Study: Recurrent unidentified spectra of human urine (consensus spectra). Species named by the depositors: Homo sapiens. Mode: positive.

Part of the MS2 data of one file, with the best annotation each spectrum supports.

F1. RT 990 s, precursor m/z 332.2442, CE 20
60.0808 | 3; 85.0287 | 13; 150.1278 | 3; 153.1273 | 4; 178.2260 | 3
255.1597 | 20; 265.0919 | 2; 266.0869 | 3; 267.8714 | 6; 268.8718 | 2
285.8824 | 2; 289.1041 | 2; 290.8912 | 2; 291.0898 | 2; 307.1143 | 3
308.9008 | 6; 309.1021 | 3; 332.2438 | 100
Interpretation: [M+H]+ of CAR 10:0;O, C17H33NO5 (rule-based lipid annotation).
Peaks:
- m/z 332.2438 precursor
- m/z 255.1597 C14H23O4+ loss of C3H11NO
- m/z 153.1273 C10H17O+
- m/z 150.1278 C10H16N+
- m/z 85.0287 C4H5O2+
- m/z 60.0808 C3H10N+

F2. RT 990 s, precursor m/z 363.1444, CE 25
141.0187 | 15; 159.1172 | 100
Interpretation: Ion formula probably C19H23O7+.
Peaks:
- m/z 159.1172 C12H15+
- m/z 141.0187 C6H5O4+

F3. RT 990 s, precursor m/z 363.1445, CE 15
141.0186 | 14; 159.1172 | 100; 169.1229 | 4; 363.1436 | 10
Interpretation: Ion formula probably C19H23O7+.
Peaks:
- m/z 363.1436 precursor
- m/z 169.1229 C10H17O2+
- m/z 159.1172 C12H15+
- m/z 141.0186 C6H5O4+

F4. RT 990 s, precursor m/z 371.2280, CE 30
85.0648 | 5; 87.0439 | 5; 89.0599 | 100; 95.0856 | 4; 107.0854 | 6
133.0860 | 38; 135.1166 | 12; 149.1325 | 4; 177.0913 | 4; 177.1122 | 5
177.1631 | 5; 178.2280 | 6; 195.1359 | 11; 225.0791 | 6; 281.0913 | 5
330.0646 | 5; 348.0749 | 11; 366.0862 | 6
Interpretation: The ion is C16H35O9+.
Peaks:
- m/z 177.1631 C13H21+
- m/z 177.1122 C8H17O4+
- m/z 177.0913 C11H13O2+
- m/z 149.1325 C11H17+
- m/z 135.1166 C10H15+
- m/z 133.0860 C6H13O3+
- m/z 107.0854 C8H11+
- m/z 95.0856 C7H11+
- m/z 89.0599 C4H9O2+
- m/z 87.0439 C4H7O2+
- m/z 85.0648 C5H9O+

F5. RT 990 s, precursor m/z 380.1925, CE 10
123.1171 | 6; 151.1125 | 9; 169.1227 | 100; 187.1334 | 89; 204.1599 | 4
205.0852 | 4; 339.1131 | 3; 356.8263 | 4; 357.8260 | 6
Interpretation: C16H30NO9+; most likely C16H26O9 as [M+NH4]+. No structure assigned.
Peaks:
- m/z 187.1334 C10H19O3+
- m/z 169.1227 C10H17O2+
- m/z 151.1125 C10H15O+
- m/z 123.1171 C9H15+

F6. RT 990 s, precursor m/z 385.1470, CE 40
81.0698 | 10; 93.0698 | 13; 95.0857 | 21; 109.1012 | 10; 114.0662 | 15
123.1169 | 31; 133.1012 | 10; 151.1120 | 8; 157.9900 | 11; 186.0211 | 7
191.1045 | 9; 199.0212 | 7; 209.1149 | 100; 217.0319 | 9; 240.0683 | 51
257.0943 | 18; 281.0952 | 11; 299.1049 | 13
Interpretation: C16H26NaO9+; most likely C16H26O9 as [M+Na]+. No structure assigned.
Peaks:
- m/z 217.0319 C6H10NaO7+
- m/z 209.1149 C10H18NaO3+
- m/z 199.0212 C6H8NaO6+
- m/z 191.1045 C10H16NaO2+
- m/z 151.1120 C10H15O+
- m/z 133.1012 C10H13+
- m/z 123.1169 C9H15+
- m/z 109.1012 C8H13+
- m/z 95.0857 C7H11+
- m/z 93.0698 C7H9+
- m/z 81.0698 C6H9+

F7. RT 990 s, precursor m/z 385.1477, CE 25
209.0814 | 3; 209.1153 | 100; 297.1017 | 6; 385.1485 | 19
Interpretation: C16H26NaO9+; most likely C16H26O9 as [M+Na]+. No structure assigned.
Peaks:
- m/z 385.1485 precursor
- m/z 209.1153 C10H18NaO3+

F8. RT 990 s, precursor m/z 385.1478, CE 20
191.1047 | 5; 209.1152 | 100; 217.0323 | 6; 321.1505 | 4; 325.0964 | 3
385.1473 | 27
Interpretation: C16H26NaO9+; most likely C16H26O9 as [M+Na]+. No structure assigned.
Peaks:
- m/z 385.1473 precursor
- m/z 217.0323 C6H10NaO7+
- m/z 209.1152 C10H18NaO3+
- m/z 191.1047 C10H16NaO2+

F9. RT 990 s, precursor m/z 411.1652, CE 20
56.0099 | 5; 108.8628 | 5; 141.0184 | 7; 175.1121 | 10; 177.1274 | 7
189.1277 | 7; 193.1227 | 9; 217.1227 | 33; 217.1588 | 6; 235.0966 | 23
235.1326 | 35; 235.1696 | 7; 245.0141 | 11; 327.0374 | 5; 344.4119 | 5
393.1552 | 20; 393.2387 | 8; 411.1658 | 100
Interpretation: Ion formula probably C20H27O9+.
Peaks:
- m/z 411.1658 precursor
- m/z 393.1552 C20H25O8+ loss of H2O
- m/z 235.1696 C15H23O2+
- m/z 235.1326 C14H19O3+
- m/z 235.0966 C13H15O4+
- m/z 217.1588 C15H21O+
- m/z 217.1227 C14H17O2+
- m/z 193.1227 C12H17O2+
- m/z 189.1277 C13H17O+
- m/z 177.1274 C12H17O+
- m/z 175.1121 C12H15O+
- m/z 141.0184 C6H5O4+

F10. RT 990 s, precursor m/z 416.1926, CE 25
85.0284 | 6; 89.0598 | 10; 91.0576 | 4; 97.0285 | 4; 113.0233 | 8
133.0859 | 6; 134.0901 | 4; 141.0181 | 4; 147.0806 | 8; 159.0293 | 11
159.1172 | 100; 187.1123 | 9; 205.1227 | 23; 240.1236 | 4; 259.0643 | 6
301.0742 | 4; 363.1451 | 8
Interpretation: C19H30NO9+; most likely C19H26O9 as [M+NH4]+. No structure assigned.
Peaks:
- m/z 363.1451 C19H23O7+ loss of 2 H2O + NH3
- m/z 240.1236 C12H18NO4+
- m/z 205.1227 C13H17O2+
- m/z 187.1123 C13H15O+
- m/z 159.1172 C12H15+
- m/z 159.0293 C6H7O5+
- m/z 147.0806 C10H11O+
- m/z 133.0859 C6H13O3+
- m/z 113.0233 C5H5O3+
- m/z 89.0598 C4H9O2+
- m/z 85.0284 C4H5O2+

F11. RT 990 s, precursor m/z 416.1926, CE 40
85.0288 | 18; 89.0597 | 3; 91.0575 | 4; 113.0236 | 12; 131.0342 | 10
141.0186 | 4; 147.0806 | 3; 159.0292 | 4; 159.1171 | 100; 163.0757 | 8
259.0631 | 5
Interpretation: C19H30NO9+; most likely C19H26O9 as [M+NH4]+. No structure assigned.
Peaks:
- m/z 163.0757 C10H11O2+
- m/z 159.1171 C12H15+
- m/z 141.0186 C6H5O4+
- m/z 131.0342 C5H7O4+
- m/z 113.0236 C5H5O3+
- m/z 85.0288 C4H5O2+

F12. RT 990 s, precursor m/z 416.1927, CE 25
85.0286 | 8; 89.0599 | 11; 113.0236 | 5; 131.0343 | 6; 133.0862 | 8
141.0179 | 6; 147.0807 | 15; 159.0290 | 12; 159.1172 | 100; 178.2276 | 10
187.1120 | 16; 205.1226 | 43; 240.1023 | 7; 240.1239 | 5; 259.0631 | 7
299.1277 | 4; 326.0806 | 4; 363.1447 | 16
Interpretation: C19H30NO9+; most likely C19H26O9 as [M+NH4]+. No structure assigned.
Peaks:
- m/z 363.1447 C19H23O7+ loss of 2 H2O + NH3
- m/z 299.1277 C18H19O4+
- m/z 240.1239 C12H18NO4+
- m/z 205.1226 C13H17O2+
- m/z 187.1120 C13H15O+
- m/z 159.1172 C12H15+
- m/z 159.0290 C6H7O5+
- m/z 147.0807 C10H11O+
- m/z 141.0179 C6H5O4+
- m/z 133.0862 C6H13O3+
- m/z 131.0343 C5H7O4+
- m/z 113.0236 C5H5O3+
- m/z 89.0599 C4H9O2+
- m/z 85.0286 C4H5O2+

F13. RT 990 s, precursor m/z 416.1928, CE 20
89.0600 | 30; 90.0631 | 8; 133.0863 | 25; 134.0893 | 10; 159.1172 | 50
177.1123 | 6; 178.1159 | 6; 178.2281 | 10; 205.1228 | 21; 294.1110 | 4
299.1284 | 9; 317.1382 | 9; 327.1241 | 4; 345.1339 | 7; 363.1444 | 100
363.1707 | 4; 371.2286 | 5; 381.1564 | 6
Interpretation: C19H30NO9+; most likely C19H26O9 as [M+NH4]+. No structure assigned.
Peaks:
- m/z 363.1444 C19H23O7+ loss of 2 H2O + NH3
- m/z 345.1339 C19H21O6+ loss of H9NO3
- m/z 327.1241 C19H19O5+ loss of H11NO4
- m/z 317.1382 C18H21O5+ loss of CH9NO4
- m/z 299.1284 C18H19O4+
- m/z 205.1228 C13H17O2+
- m/z 177.1123 C8H17O4+
- m/z 159.1172 C12H15+
- m/z 133.0863 C6H13O3+
- m/z 89.0600 C4H9O2+

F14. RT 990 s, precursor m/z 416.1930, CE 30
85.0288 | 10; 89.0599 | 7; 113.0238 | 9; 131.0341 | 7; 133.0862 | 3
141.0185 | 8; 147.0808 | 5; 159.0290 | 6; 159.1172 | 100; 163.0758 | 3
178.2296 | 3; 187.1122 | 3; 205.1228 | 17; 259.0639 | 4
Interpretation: C19H30NO9+; most likely C19H26O9 as [M+NH4]+. No structure assigned.
Peaks:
- m/z 205.1228 C13H17O2+
- m/z 159.1172 C12H15+
- m/z 159.0290 C6H7O5+
- m/z 147.0808 C10H11O+
- m/z 141.0185 C6H5O4+
- m/z 131.0341 C5H7O4+
- m/z 113.0238 C5H5O3+
- m/z 89.0599 C4H9O2+
- m/z 85.0288 C4H5O2+

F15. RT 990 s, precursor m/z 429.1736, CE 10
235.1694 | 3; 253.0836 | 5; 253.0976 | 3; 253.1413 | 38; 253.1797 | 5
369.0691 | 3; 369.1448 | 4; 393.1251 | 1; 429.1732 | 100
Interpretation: C18H30NaO10+; most likely C18H30O10 as [M+Na]+. No structure assigned.
Peaks:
- m/z 429.1732 precursor
- m/z 253.1797 C15H25O3+
- m/z 253.1413 C12H22NaO4+
- m/z 235.1694 C15H23O2+

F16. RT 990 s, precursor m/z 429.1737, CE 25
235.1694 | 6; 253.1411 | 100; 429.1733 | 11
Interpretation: C18H30NaO10+; most likely C18H30O10 as [M+Na]+. No structure assigned.
Peaks:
- m/z 429.1733 precursor
- m/z 253.1411 C12H22NaO4+
- m/z 235.1694 C15H23O2+

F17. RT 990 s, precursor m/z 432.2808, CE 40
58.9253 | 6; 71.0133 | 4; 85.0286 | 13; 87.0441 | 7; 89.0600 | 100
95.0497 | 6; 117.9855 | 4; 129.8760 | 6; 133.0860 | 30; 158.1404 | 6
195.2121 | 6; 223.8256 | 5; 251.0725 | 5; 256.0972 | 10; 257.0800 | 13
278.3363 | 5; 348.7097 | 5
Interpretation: The ion is C18H42NO10+.
Peaks:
- m/z 133.0860 C6H13O3+
- m/z 95.0497 C6H7O+
- m/z 89.0600 C4H9O2+
- m/z 87.0441 C4H7O2+
- m/z 85.0286 C4H5O2+
- m/z 71.0133 C3H3O2+

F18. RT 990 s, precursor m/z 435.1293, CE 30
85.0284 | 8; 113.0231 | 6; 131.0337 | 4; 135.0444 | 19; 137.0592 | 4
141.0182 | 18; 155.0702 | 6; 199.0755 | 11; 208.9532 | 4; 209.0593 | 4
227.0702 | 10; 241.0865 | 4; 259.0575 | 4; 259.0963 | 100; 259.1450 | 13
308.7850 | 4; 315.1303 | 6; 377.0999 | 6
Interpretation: C21H23O10+; most likely C21H22O10 as [M+H]+. No structure assigned.
Peaks:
- m/z 259.0963 C15H15O4+
- m/z 227.0702 C14H11O3+
- m/z 199.0755 C13H11O2+
- m/z 155.0702 C8H11O3+
- m/z 141.0182 C6H5O4+
- m/z 135.0444 C8H7O2+
- m/z 131.0337 C5H7O4+
- m/z 113.0231 C5H5O3+
- m/z 85.0284 C4H5O2+
Ranked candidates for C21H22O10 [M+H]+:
- COc1ccc(C=Cc2cc(O)cc(O)c2)cc1OC1OC(C(=O)O)C(O)C(O)C1O: 0.10
- COc1ccc(C=Cc2cc(O)cc(OC3OC(C(=O)O)C(O)C(O)C3O)c2)cc1O: 0.06
- other: 0.84

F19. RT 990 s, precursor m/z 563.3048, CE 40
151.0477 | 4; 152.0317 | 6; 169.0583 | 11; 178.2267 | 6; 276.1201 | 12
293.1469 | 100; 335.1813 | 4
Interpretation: The ion is C26H44N4NaO8+.
Peaks:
- m/z 335.1813 C14H27N2O7+
- m/z 169.0583 C5H10N2NaO3+
- m/z 152.0317 C5H7NNaO3+
- m/z 151.0477 C5H8N2NaO2+

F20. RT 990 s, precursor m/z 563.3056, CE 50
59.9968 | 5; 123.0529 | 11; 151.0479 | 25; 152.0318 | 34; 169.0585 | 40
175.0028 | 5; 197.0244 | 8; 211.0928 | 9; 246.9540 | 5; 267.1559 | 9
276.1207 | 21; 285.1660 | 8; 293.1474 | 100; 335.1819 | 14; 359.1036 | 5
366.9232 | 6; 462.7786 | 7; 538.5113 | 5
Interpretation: The ion is C26H44N4NaO8+. Likely class: Carboxylic acids and derivatives.
Peaks:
- m/z 335.1819 C14H27N2O7+
- m/z 293.1474 C13H22N2NaO4+
- m/z 285.1660 C10H25N2O7+
- m/z 276.1207 C13H19NNaO4+
- m/z 267.1559 C10H23N2O6+
- m/z 211.0928 C6H15N2O6+
- m/z 169.0585 C5H10N2NaO3+
- m/z 152.0318 C5H7NNaO3+
- m/z 151.0479 C5H8N2NaO2+
- m/z 123.0529 C4H8N2NaO+

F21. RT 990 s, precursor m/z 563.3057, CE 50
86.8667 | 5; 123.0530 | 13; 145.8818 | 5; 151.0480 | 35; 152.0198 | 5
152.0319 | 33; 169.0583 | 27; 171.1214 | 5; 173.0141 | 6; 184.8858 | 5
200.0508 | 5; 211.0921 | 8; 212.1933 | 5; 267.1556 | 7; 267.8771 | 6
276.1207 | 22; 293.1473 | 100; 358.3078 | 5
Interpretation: The ion is C26H44N4NaO8+. Likely class: Carboxylic acids and derivatives.
Peaks:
- m/z 293.1473 C13H22N2NaO4+
- m/z 276.1207 C13H19NNaO4+
- m/z 267.1556 C10H23N2O6+
- m/z 211.0921 C6H15N2O6+
- m/z 171.1214 C5H16N4NaO+
- m/z 169.0583 C5H10N2NaO3+
- m/z 152.0319 C5H7NNaO3+
- m/z 152.0198 C3H6NO6+
- m/z 151.0480 C5H8N2NaO2+
- m/z 123.0530 C4H8N2NaO+

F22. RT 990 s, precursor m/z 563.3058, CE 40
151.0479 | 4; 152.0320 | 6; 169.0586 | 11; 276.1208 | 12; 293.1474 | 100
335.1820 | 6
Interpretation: The ion is C26H44N4NaO8+. Likely class: Carboxylic acids and derivatives.
Peaks:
- m/z 335.1820 C14H27N2O7+
- m/z 293.1474 C13H22N2NaO4+
- m/z 276.1208 C13H19NNaO4+
- m/z 169.0586 C5H10N2NaO3+
- m/z 152.0320 C5H7NNaO3+
- m/z 151.0479 C5H8N2NaO2+

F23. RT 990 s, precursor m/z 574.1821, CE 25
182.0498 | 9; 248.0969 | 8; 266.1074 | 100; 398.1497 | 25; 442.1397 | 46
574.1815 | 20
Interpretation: C22H32N5O11S+; most likely C22H31N5O11S as [M+H]+. No structure assigned.
Peaks:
- m/z 574.1815 precursor
- m/z 442.1397 C17H24N5O7S+
- m/z 398.1497 C16H24N5O5S+
- m/z 266.1074 C11H16N5OS+
- m/z 248.0969 C11H14N5S+
- m/z 182.0498 C6H8N5S+

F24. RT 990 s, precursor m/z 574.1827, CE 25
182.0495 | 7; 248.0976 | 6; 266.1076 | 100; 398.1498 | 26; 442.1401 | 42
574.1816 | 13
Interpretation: C22H32N5O11S+; most likely C22H31N5O11S as [M+H]+. No structure assigned. Likely class: Purine nucleosides.
Peaks:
- m/z 574.1816 precursor
- m/z 442.1401 C17H24N5O7S+
- m/z 398.1498 C16H24N5O5S+
- m/z 266.1076 C11H16N5OS+
- m/z 248.0976 C11H14N5S+
- m/z 182.0495 C6H8N5S+

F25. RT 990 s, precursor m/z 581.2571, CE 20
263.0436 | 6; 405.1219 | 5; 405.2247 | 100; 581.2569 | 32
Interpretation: The ion is C27H42NaO12+.
Peaks:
- m/z 581.2569 precursor
- m/z 405.2247 C21H34NaO6+

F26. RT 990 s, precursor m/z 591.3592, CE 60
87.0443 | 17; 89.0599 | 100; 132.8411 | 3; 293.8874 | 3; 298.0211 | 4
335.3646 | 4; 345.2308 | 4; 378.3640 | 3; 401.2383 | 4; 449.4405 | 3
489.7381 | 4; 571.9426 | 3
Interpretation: HO-PEG13-OH, OCCOCCOCCOCCOCCOCCOCCOCCOCCOCCOCCOCCOCCO; C26H54O14, [M+H]+. No standard was run.
Peaks:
- m/z 401.2383 C17H37O10+
- m/z 89.0599 C4H9O2+ (piece *CCOCCO)
- m/z 87.0443 C4H7O2+
Ranked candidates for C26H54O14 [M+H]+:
- HO-PEG13-OH, OCCOCCOCCOCCOCCOCCOCCOCCOCCOCCOCCOCCOCCO: 0.99
- other: 0.01

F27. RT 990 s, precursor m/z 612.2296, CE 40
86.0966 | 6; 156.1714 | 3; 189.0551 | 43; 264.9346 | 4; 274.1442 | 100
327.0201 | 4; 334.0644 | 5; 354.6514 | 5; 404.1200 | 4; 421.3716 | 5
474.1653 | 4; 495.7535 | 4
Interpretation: C28H38NO14+; most likely C28H37NO14 as [M+H]+. No structure assigned.
Peaks:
- m/z 404.1200 C16H22NO11+
- m/z 327.0201 C9H11O13+
- m/z 274.1442 C16H20NO3+
- m/z 189.0551 C11H9O3+
- m/z 86.0966 C5H12N+

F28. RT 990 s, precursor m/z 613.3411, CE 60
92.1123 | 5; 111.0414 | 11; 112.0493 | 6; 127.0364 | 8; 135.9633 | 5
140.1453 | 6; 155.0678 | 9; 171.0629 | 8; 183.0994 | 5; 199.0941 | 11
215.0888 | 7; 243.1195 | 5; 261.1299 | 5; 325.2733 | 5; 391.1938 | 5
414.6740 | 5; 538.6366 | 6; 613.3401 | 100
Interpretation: HO-PEG13-OH, OCCOCCOCCOCCOCCOCCOCCOCCOCCOCCOCCOCCOCCO; C26H54O14, [M+Na]+. No standard was run. Another ion of the same compound would help confirm this.
Peaks:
- m/z 613.3401 precursor
- m/z 391.1938 C16H32NaO9+
- m/z 325.2733 C20H37O3+
- m/z 215.0888 C8H16NaO5+
- m/z 199.0941 C8H16NaO4+
- m/z 183.0994 C8H16NaO3+
- m/z 171.0629 C6H12NaO4+
- m/z 155.0678 C6H12NaO3+
- m/z 127.0364 C4H8NaO3+
- m/z 111.0414 C4H8NaO2+

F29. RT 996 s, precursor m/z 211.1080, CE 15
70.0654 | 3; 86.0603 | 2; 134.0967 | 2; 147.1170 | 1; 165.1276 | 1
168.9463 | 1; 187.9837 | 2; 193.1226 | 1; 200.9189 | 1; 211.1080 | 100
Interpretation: C10H15N2O3+; most likely C10H14N2O3 as [M+H]+. No structure assigned.
Peaks:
- m/z 211.1080 precursor
- m/z 134.0967 C9H12N+ loss of CH3NO3
- m/z 86.0603 C4H8NO+
- m/z 70.0654 C4H8N+
Ranked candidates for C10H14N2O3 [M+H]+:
- Cyclic-Pro-hyp, O=C1C2CC(O)CN2C(=O)C2CCCN12: 0.29
- other: 0.71
